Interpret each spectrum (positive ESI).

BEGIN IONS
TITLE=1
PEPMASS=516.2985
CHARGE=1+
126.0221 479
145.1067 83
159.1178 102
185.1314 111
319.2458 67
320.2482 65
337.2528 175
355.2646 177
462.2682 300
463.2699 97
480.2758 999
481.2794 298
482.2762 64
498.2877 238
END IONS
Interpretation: taurohyocholic acid, CC(CCC(=O)NCCS(=O)(=O)O)C1CCC2C3C(O)C(O)C4CC(O)CCC4(C)C3CCC12C or a close isomer (C26H45NO7S, [M+H]+). Likely class: Steroids and steroid derivatives. RT = 242 s.
Peaks: 126.0221 = C2H8NO3S+; 185.1314 = C14H17+; 319.2458 = C21H35S+; 337.2528 = C24H33O+; 462.2682 = C26H40NO4S+ (3 H2O lost); 480.2758 = C26H42NO5S+ (2 H2O lost); 498.2877 = C26H44NO6S+ (H2O lost)
Possible structures for C26H45NO7S [M+H]+ (probability): taurohyocholic acid, CC(CCC(=O)NCCS(=O)(=O)O)C1CCC2C3C(O)C(O)C4CC(O)CCC4(C)C3CCC12C: 0.28; CC(CCC(=O)NCCS(=O)(=O)O)C1CCC2C3CC(O)C4CC(O)CCC4(C)C3CC(O)C12C: 0.07; CC(CCC(=O)NCCS(=O)(=O)O)C1CCC2C3(O)CCC4CC(O)CCC4(C)C3CC(O)C12C: 0.05; none of these: 0.60

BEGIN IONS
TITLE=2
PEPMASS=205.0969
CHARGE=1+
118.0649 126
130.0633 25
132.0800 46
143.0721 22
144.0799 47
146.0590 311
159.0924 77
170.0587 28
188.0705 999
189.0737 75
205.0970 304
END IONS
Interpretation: Tryptophan, C11H12N2O2, [M+H]+, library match (level 2). SMILES NC(Cc1c[nH]c2ccccc12)C(=O)O Alternative with the same formula: O=C(O)CNCc1c[nH]c2ccccc12. (Organoheterocyclic compounds / Indoles and derivatives). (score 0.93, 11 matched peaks). RT = 105 s.
Peaks: 118.0649 = C8H8N+ (C3H5NO2 lost); 132.0800 = C9H10N+ (C2H3NO2 lost); 144.0799 = C10H10N+ (CH3NO2 lost); 146.0590 = C9H8NO+ (C2H5NO lost); 159.0924 = C10H11N2+ (CH2O2 lost); 188.0705 = C11H10NO2+ (NH3 lost); 205.0970 = C11H13N2O2+ precursor

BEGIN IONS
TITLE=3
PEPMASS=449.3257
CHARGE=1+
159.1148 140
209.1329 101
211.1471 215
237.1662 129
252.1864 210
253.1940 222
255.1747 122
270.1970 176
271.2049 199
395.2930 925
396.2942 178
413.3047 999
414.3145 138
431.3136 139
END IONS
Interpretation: Composition C27H45O5+; not identified further. Likely class: Steroids and steroid derivatives. RT = 270 s.
Peaks: 209.1329 = C16H17+; 211.1471 = C16H19+; 270.1970 = C19H26O+•; 271.2049 = C19H27O+; 395.2930 = C27H39O2+ (3 H2O lost); 413.3047 = C27H41O3+ (2 H2O lost); 431.3136 = C27H43O4+ (H2O lost)
Possible structures for C27H46O6 [M+H-H2O]+ (probability): CC(CCCC(C)C1C(O)CC2C3C(O)CC4CC(O)CCC4(C)C3CC(O)C21C)C(=O)O: 0.10; none of these: 0.90

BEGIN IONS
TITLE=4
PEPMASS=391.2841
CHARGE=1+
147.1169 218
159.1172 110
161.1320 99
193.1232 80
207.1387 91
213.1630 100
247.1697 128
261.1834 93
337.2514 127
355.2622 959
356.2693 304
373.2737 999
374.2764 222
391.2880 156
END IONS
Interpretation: Composition C24H39O4+; not identified further. Likely class: Steroids and steroid derivatives. RT = 289 s.
Peaks: 147.1169 = C11H15+; 159.1172 = C12H15+; 161.1320 = C12H17+; 207.1387 = C13H19O2+; 213.1630 = C16H21+; 247.1697 = C16H23O2+; 337.2514 = C24H33O+ (3 H2O lost); 355.2622 = C24H35O2+ (2 H2O lost); 373.2737 = C24H37O3+ (H2O lost); 391.2880 = C24H39O4+ precursor

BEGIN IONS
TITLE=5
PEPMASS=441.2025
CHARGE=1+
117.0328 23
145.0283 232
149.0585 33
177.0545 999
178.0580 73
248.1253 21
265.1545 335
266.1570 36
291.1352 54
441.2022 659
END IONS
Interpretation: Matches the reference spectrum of Diferuloyl putrescine. Formula C24H28N2O6, ion [M+H]+, structure COc1cc(C=CC(=O)NCCCCNC(=O)C=Cc2ccc(O)c(OC)c2)ccc1O. Compound class: Phenols. RT = 233 s.
Peaks: 117.0328 = C8H5O+; 145.0283 = C9H5O2+; 177.0545 = C10H9O3+ feruloyl acylium; 265.1545 = C14H21N2O3+ (*NCCCCNC(=O)C=Cc1ccc(O)c(OC)c1); 441.2022 = C24H29N2O6+ precursor

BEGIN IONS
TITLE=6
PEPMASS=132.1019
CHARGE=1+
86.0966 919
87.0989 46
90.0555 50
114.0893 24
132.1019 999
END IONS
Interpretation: Ion C6H14NO2+, likely [M+H]+ of C6H13NO2; structure open. Likely class: Carboxylic acids and derivatives. RT = 19 s.
Peaks: 86.0966 = C5H12N+ (CH2O2 lost); 90.0555 = C3H8NO2+ (C3H6 lost); 132.1019 = C6H14NO2+ precursor
Possible structures for C6H13NO2 [M+H]+ (probability): 2-(propylamino)propanoic acid, CCCNC(C)C(=O)O: 0.10; Leucine, CC(C)CC(N)C(=O)O: 0.09; none of these: 0.81

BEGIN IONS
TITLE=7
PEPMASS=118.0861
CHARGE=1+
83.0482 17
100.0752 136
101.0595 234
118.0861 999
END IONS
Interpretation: Composition C5H12NO2+; not identified further. RT = 19 s.
Peaks: 83.0482 = C5H7O+ (H2O + NH3 lost); 100.0752 = C5H10NO+ (H2O lost); 101.0595 = C5H9O2+ (NH3 lost); 118.0861 = C5H12NO2+ precursor

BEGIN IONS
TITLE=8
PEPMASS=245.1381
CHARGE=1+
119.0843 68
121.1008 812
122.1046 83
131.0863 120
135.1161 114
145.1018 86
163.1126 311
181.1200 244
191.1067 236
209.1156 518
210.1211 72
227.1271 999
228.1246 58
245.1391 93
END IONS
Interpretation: Composition C12H21O5+; not identified further. This ion alone may not settle the call. RT = 156 s.
Peaks: 121.1008 = C9H13+; 131.0863 = C10H11+; 135.1161 = C10H15+; 145.1018 = C11H13+; 163.1126 = C11H15O+ (CH6O4 lost); 191.1067 = C12H15O2+ (3 H2O lost); 227.1271 = C12H19O4+ (H2O lost); 245.1391 = C12H21O5+ precursor

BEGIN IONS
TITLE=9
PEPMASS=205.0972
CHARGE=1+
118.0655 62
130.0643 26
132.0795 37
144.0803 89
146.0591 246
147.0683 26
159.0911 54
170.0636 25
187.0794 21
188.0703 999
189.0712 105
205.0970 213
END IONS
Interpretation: Neutral formula C11H12N2O2 ([M+H]+); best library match Tryptophan, SMILES NC(Cc1c[nH]c2ccccc12)C(=O)O. Could also be O=C(O)CNCc1c[nH]c2ccccc12. (Indoles and derivatives). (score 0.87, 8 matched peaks). RT = 96 s.
Peaks: 118.0655 = C8H8N+ (C3H5NO2 lost); 144.0803 = C10H10N+ (CH3NO2 lost); 146.0591 = C9H8NO+ (C2H5NO lost); 159.0911 = C10H11N2+ (CH2O2 lost); 188.0703 = C11H10NO2+ (NH3 lost); 205.0970 = C11H13N2O2+ precursor

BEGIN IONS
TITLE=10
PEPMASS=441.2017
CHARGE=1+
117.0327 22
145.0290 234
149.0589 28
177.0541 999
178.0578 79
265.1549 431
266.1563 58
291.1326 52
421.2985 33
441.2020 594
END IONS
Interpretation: Neutral formula C24H28N2O6 ([M+H]+); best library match Diferuloyl putrescine, SMILES COc1cc(C=CC(=O)NCCCCNC(=O)C=Cc2ccc(O)c(OC)c2)ccc1O. A positional isomer or stereoisomer could give the same spectrum. Compound class: Phenols. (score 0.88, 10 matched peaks). RT = 225 s.
Peaks: 117.0327 = C8H5O+; 145.0290 = C9H5O2+; 149.0589 = C9H9O2+ (*C=Cc1ccc(O)c(OC)c1); 177.0541 = C10H9O3+ feruloyl acylium; 265.1549 = C14H21N2O3+ (*NCCCCNC(=O)C=Cc1ccc(O)c(OC)c1); 441.2020 = C24H29N2O6+ precursor

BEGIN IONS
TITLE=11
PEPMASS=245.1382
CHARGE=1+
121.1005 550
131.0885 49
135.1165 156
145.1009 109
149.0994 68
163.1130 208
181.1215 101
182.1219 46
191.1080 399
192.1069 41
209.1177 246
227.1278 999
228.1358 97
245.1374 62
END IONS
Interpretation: Ion C12H21O5+, likely [M+H]+ of C12H20O5; structure open. RT = 155 s.
Peaks: 121.1005 = C9H13+; 135.1165 = C10H15+; 145.1009 = C11H13+; 181.1215 = C11H17O2+ (CH2O2 + H2O lost); 209.1177 = C12H17O3+ (2 H2O lost); 227.1278 = C12H19O4+ (H2O lost); 245.1374 = C12H21O5+ precursor

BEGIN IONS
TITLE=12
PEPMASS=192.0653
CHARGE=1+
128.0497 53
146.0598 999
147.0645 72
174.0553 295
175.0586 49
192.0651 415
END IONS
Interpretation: Composition C10H10NO3+; not identified further. Likely class: Indoles and derivatives. RT = 143 s.
Peaks: 128.0497 = C9H6N+ (CH2O2 + H2O lost); 146.0598 = C9H8NO+ (CH2O2 lost); 174.0553 = C10H8NO2+ (H2O lost); 192.0651 = C10H10NO3+ precursor

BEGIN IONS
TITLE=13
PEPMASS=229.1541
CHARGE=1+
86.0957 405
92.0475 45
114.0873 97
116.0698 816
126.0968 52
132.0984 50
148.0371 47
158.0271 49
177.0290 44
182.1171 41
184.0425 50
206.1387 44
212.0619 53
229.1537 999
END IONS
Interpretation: Ion C11H21N2O3+, likely [M+H]+ of C11H20N2O3; structure open. Likely class: Carboxylic acids and derivatives. RT = 109 s.
Peaks: 86.0957 = C5H12N+; 116.0698 = C5H10NO2+; 182.1171 = C10H16NO2+ (CH5NO lost); 229.1537 = C11H21N2O3+ precursor
Possible structures for C11H20N2O3 [M+H]+ (probability): H-Ile-Pro-OH, CCC(C)C(N)C(=O)N1CCCC1C(=O)O: 0.14; Leucylproline, CC(C)CC(N)C(=O)N1CCCC1C(=O)O: 0.12; none of these: 0.74

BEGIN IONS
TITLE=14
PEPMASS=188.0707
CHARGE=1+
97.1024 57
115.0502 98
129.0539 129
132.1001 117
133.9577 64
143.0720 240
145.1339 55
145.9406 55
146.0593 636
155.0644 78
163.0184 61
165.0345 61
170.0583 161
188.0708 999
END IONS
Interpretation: Composition C11H10NO2+; not identified further. RT = 97 s.
Peaks: 143.0720 = C10H9N+•; 146.0593 = C9H8NO+ (C2H2O lost); 188.0708 = C11H10NO2+ precursor

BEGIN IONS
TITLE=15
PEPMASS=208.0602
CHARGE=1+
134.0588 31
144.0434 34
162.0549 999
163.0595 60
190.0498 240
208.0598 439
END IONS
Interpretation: Composition C10H10NO4+; not identified further. RT = 121 s.
Peaks: 162.0549 = C9H8NO2+ (CH2O2 lost); 190.0498 = C10H8NO3+ (H2O lost); 208.0598 = C10H10NO4+ precursor

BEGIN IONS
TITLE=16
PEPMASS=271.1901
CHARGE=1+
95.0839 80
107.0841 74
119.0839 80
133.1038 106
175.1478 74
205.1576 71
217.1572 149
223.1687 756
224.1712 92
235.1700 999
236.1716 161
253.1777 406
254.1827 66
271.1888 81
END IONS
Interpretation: Composition C15H27O4+; not identified further. This ion alone may not settle the call. RT = 152 s.
Peaks: 175.1478 = C13H19+ (C2H8O4 lost); 205.1576 = C14H21O+ (CH6O3 lost); 223.1687 = C14H23O2+ (CH4O2 lost); 235.1700 = C15H23O2+ (2 H2O lost); 271.1888 = C15H27O4+ precursor

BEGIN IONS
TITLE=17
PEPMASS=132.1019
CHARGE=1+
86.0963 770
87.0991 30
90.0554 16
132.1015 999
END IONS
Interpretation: Ion C6H14NO2+, likely [M+H]+ of C6H13NO2; structure open. Likely class: Carboxylic acids and derivatives. RT = 20 s.
Peaks: 86.0963 = C5H12N+ (CH2O2 lost); 132.1015 = C6H14NO2+ precursor
Possible structures for C6H13NO2 [M+H]+ (probability): 2-(propylamino)propanoic acid, CCCNC(C)C(=O)O: 0.10; Leucine, CC(C)CC(N)C(=O)O: 0.09; none of these: 0.81

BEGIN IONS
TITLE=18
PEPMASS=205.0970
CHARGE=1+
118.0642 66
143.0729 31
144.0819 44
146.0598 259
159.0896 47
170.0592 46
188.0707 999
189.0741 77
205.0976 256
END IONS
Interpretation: C11H12N2O2, seen as [M+H]+. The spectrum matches Tryptophan, NC(Cc1c[nH]c2ccccc12)C(=O)O (MSI level 2). The isomer O=C(O)CNCc1c[nH]c2ccccc12 fits about as well. Belongs to Indoles and derivatives. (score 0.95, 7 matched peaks). RT = 106 s.
Peaks: 118.0642 = C8H8N+ (C3H5NO2 lost); 146.0598 = C9H8NO+ (C2H5NO lost); 170.0592 = C11H8NO+ (H2O + NH3 lost); 188.0707 = C11H10NO2+ (NH3 lost); 205.0976 = C11H13N2O2+ precursor

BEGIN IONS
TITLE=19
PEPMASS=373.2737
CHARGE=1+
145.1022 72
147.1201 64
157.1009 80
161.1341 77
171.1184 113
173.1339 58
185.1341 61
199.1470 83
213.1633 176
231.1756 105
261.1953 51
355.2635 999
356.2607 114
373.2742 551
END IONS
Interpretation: Composition C24H37O3+; not identified further. Likely class: Steroids and steroid derivatives. RT = 264 s.
Peaks: 157.1009 = C12H13+; 199.1470 = C15H19+; 213.1633 = C16H21+; 355.2635 = C24H35O2+ (H2O lost); 373.2742 = C24H37O3+ precursor

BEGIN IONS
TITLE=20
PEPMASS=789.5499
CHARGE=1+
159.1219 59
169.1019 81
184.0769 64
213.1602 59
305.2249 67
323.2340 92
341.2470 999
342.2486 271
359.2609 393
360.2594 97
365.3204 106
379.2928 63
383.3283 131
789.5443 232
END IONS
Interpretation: Composition C46H77O10+; not identified further. RT = 306 s.
Peaks: 169.1019 = C13H13+; 341.2470 = C23H33O2+; 365.3204 = C27H41+; 789.5443 = C46H77O10+ precursor

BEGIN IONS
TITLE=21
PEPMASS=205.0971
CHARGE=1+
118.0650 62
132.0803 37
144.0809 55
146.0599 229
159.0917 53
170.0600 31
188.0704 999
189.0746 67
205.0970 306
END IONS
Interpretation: Putatively Tryptophan (C11H12N2O2, [M+H]+): NC(Cc1c[nH]c2ccccc12)C(=O)O Ambiguous: O=C(O)CNCc1c[nH]c2ccccc12 fits too. Class: Indoles and derivatives. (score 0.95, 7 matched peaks). RT = 107 s.
Peaks: 118.0650 = C8H8N+ (C3H5NO2 lost); 132.0803 = C9H10N+ (C2H3NO2 lost); 144.0809 = C10H10N+ (CH3NO2 lost); 146.0599 = C9H8NO+ (C2H5NO lost); 159.0917 = C10H11N2+ (CH2O2 lost); 170.0600 = C11H8NO+ (H2O + NH3 lost); 188.0704 = C11H10NO2+ (NH3 lost); 205.0970 = C11H13N2O2+ precursor

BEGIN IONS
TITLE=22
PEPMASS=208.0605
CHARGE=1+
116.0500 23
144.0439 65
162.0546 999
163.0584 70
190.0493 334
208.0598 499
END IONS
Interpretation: Ion C10H10NO4+, likely [M+H]+ of C10H9NO4; structure open. RT = 120 s.
Peaks: 144.0439 = C9H6NO+ (CH2O2 + H2O lost); 162.0546 = C9H8NO2+ (CH2O2 lost); 190.0493 = C10H8NO3+ (H2O lost); 208.0598 = C10H10NO4+ precursor
Possible structures for C10H9NO4 [M+H]+ (probability): 2-(6-hydroxy-2-oxo-1,3-dihydroindol-3-yl)acetic acid, O=C(O)CC1C(=O)Nc2cc(O)ccc21: 0.08; 2-(7-hydroxy-2-oxo-1,3-dihydroindol-3-yl)acetic acid, O=C(O)CC1C(=O)Nc2c(O)cccc21: 0.07; 2-(5-hydroxy-2-oxo-1,3-dihydroindol-3-yl)acetic acid, O=C(O)CC1C(=O)Nc2ccc(O)cc21 (in silico): 0.05; none of these: 0.80

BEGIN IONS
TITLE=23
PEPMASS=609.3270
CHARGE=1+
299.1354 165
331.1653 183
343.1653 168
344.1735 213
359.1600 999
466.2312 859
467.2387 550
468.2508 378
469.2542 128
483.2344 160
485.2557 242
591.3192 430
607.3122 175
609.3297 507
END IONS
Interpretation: Ion C33H45N4O7+, likely [M+H]+ of C33H44N4O7; structure open. Likely class: Tetrapyrroles and derivatives. RT = 224 s.
Peaks: 299.1354 = C12H19N4O5+; 331.1653 = C18H23N2O4+; 343.1653 = C19H23N2O4+; 344.1735 = C19H24N2O4+•; 359.1600 = C19H23N2O5+; 468.2508 = C28H36O6+•; 483.2344 = C26H33N3O6+•; 485.2557 = C31H35NO4+•; 591.3192 = C33H43N4O6+ (H2O lost); 609.3297 = C33H45N4O7+ precursor

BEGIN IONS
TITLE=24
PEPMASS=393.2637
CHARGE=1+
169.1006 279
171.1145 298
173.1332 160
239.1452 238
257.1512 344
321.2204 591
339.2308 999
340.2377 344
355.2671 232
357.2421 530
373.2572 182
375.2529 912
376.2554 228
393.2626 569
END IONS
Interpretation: Ion C23H37O5+, likely [M+H]+ of C23H36O5; structure open. Likely class: Steroids and steroid derivatives. RT = 279 s.
Peaks: 169.1006 = C13H13+; 173.1332 = C13H17+; 321.2204 = C23H29O+ (H8O4 lost); 339.2308 = C23H31O2+ (3 H2O lost); 357.2421 = C23H33O3+ (2 H2O lost); 375.2529 = C23H35O4+ (H2O lost); 393.2626 = C23H37O5+ precursor
Possible structures for C23H36O5 [M+H]+ (probability): CC(CC(=O)O)C1CCC2C3C(=O)CC4CC(O)CCC4(C)C3CC(O)C12C: 0.40; 20,22-dihydrodigoxigenin, CC12CCC(O)CC1CCC1C2CC(O)C2(C)C(C3COC(=O)C3)CCC12O: 0.06; none of these: 0.54

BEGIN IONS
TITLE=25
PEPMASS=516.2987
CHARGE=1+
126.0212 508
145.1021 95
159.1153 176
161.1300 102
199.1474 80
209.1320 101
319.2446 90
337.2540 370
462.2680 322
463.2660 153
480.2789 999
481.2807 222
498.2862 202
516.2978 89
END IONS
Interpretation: taurohyocholic acid, CC(CCC(=O)NCCS(=O)(=O)O)C1CCC2C3C(O)C(O)C4CC(O)CCC4(C)C3CCC12C or a close isomer (C26H45NO7S, [M+H]+). Likely class: Steroids and steroid derivatives. RT = 236 s.
Peaks: 126.0212 = C2H8NO3S+; 199.1474 = C15H19+; 209.1320 = C16H17+; 319.2446 = C21H35S+; 462.2680 = C26H40NO4S+ (3 H2O lost); 480.2789 = C26H42NO5S+ (2 H2O lost); 498.2862 = C26H44NO6S+ (H2O lost); 516.2978 = C26H46NO7S+ precursor
Possible structures for C26H45NO7S [M+H]+ (probability): taurohyocholic acid, CC(CCC(=O)NCCS(=O)(=O)O)C1CCC2C3C(O)C(O)C4CC(O)CCC4(C)C3CCC12C: 0.28; CC(CCC(=O)NCCS(=O)(=O)O)C1CCC2C3CC(O)C4CC(O)CCC4(C)C3CC(O)C12C: 0.07; CC(CCC(=O)NCCS(=O)(=O)O)C1CCC2C3(O)CCC4CC(O)CCC4(C)C3CC(O)C12C: 0.05; none of these: 0.60

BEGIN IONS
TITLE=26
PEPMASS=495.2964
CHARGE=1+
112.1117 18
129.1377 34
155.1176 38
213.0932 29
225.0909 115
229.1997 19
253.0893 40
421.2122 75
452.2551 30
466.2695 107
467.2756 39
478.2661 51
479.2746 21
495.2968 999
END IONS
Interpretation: Ion C28H39N4O4+, likely [M+H]+ of C28H38N4O4; structure open. RT = 143 s.
Peaks: 112.1117 = C7H14N+; 129.1377 = C7H17N2+; 155.1176 = C8H15N2O+; 225.0909 = C15H13O2+; 253.0893 = C19H11N+•; 421.2122 = C25H29N2O4+ (C3H10N2 lost); 452.2551 = C26H34N3O4+ (C2H5N lost); 466.2695 = C27H36N3O4+ (CH3N lost); 495.2968 = C28H39N4O4+ precursor
Possible structures for C28H38N4O4 [M+H]+ (probability): O=C1CC2NCCCNCCCCN(CCCN1)C(=O)CCc1ccc(O)c(c1)Oc1ccc2cc1 (in silico): 0.08; O=C1CC2NCCCNCCCCN(CCCN1)C(=O)C(Cc1ccc(O)cc1)c1cc2ccc1O (in silico): 0.03; none of these: 0.89

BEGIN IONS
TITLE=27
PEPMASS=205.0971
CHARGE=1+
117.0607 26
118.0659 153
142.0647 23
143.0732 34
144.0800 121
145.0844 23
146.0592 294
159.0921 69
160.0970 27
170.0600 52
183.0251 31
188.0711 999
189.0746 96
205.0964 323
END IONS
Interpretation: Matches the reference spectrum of Tryptophan. Formula C11H12N2O2, ion [M+H]+, structure NC(Cc1c[nH]c2ccccc12)C(=O)O. Alternative with the same formula: O=C(O)CNCc1c[nH]c2ccccc12. Belongs to Indoles and derivatives. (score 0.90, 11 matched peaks). RT = 97 s.
Peaks: 118.0659 = C8H8N+ (C3H5NO2 lost); 142.0647 = C10H8N+ (CH5NO2 lost); 144.0800 = C10H10N+ (CH3NO2 lost); 146.0592 = C9H8NO+ (C2H5NO lost); 159.0921 = C10H11N2+ (CH2O2 lost); 170.0600 = C11H8NO+ (H2O + NH3 lost); 188.0711 = C11H10NO2+ (NH3 lost); 205.0964 = C11H13N2O2+ precursor

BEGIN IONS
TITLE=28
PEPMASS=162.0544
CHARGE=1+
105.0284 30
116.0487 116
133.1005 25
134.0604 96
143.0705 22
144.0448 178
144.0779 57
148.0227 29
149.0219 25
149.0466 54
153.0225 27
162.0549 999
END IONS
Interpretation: Composition C9H8NO2+; not identified further. Likely class: Quinolines and derivatives. May be an in-source fragment. RT = 121 s.
Peaks: 116.0487 = C8H6N+ (CH2O2 lost); 134.0604 = C8H8NO+ (CO lost); 144.0448 = C9H6NO+ (H2O lost); 149.0466 = C8H7NO2+•; 162.0549 = C9H8NO2+ precursor

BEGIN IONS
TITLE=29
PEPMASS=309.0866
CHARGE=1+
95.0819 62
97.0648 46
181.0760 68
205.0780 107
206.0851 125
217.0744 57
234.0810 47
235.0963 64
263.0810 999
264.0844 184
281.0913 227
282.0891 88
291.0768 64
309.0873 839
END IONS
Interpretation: Ion C17H13N2O4+, likely [M+H]+ of C17H12N2O4; structure open. RT = 234 s.
Peaks: 181.0760 = C12H9N2+; 263.0810 = C16H11N2O2+ (CH2O2 lost); 281.0913 = C16H13N2O3+ (CO lost); 291.0768 = C17H11N2O3+ (H2O lost); 309.0873 = C17H13N2O4+ precursor
Possible structures for C17H12N2O4 [M+H]+ (probability): Flazin, O=C(O)c1cc2c([nH]c3ccccc32)c(-c2ccc(CO)o2)n1: 0.46; 4-(carboxymethyl)-2-pyridin-2-ylquinoline-7-carboxylic acid, O=C(O)Cc1cc(-c2ccccn2)nc2cc(C(=O)O)ccc12: 0.05; none of these: 0.49

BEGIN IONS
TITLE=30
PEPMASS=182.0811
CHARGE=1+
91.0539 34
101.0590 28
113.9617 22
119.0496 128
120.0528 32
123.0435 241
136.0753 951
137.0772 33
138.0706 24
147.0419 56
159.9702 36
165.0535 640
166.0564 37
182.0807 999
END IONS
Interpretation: Level 2: Tyrosine | C9H11NO3 | [M+H]+ | NC(Cc1ccc(O)cc1)C(=O)O. Compound class: Carboxylic acids and derivatives. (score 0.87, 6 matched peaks). RT = 19 s.
Peaks: 91.0539 = C7H7+ (C2H5NO3 lost); 119.0496 = C8H7O+ (CH5NO2 lost); 123.0435 = C7H7O2+ (C2H5NO lost); 136.0753 = C8H10NO+ (CH2O2 lost); 182.0807 = C9H12NO3+ precursor

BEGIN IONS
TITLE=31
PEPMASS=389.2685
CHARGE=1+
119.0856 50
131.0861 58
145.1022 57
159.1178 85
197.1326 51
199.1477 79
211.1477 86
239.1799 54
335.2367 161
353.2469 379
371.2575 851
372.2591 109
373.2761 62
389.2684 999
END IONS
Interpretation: Composition C24H37O4+; not identified further. Likely class: Steroids and steroid derivatives. RT = 285 s.
Peaks: 119.0856 = C9H11+; 131.0861 = C10H11+; 197.1326 = C15H17+; 199.1477 = C15H19+; 211.1477 = C16H19+; 239.1799 = C18H23+; 335.2367 = C24H31O+ (3 H2O lost); 353.2469 = C24H33O2+ (2 H2O lost); 371.2575 = C24H35O3+ (H2O lost); 389.2684 = C24H37O4+ precursor

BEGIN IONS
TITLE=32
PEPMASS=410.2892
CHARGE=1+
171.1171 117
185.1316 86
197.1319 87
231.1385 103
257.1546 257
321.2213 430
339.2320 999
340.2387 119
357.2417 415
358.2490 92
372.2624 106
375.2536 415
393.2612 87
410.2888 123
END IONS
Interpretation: Ion C23H40NO5+, likely [M+NH4]+ of C23H36O5; structure open. Likely class: Steroids and steroid derivatives. RT = 276 s.
Peaks: 171.1171 = C13H15+; 185.1316 = C14H17+; 197.1319 = C15H17+; 321.2213 = C23H29O+ (H11NO4 lost); 339.2320 = C23H31O2+ (H9NO3 lost); 340.2387 = C23H32O2+•; 357.2417 = C23H33O3+ (2 H2O + NH3 lost); 375.2536 = C23H35O4+ (H2O + NH3 lost); 410.2888 = C23H40NO5+ precursor
Possible structures for C23H36O5 [M+NH4]+ (probability): CC(CC(=O)O)C1CCC2C3C(=O)CC4CC(O)CCC4(C)C3CC(O)C12C: 0.48; CC12CCC(O)CC1CC(=O)C1C2CC(O)C2(C)C(CCCC(=O)O)CCC12: 0.05; CC(CCC(=O)O)C1CCC2C3C(O)CC4CC(O)CCC4(C)C3CC3OC312: 0.04; none of these: 0.43

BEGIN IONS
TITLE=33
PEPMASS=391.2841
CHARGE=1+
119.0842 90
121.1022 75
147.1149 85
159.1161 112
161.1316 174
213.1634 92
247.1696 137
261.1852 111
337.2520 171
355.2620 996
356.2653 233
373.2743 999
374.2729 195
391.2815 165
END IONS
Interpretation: Composition C24H39O4+; not identified further. Likely class: Steroids and steroid derivatives. RT = 288 s.
Peaks: 159.1161 = C12H15+; 161.1316 = C12H17+; 213.1634 = C16H21+; 247.1696 = C16H23O2+; 261.1852 = C17H25O2+; 337.2520 = C24H33O+ (3 H2O lost); 355.2620 = C24H35O2+ (2 H2O lost); 373.2743 = C24H37O3+ (H2O lost)

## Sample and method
Source: Mus musculus
Instrument: Bruker impact HD (Q-TOF)
Preparation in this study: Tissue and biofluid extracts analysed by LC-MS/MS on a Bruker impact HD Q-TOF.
Time: embryonic day 17.5
Data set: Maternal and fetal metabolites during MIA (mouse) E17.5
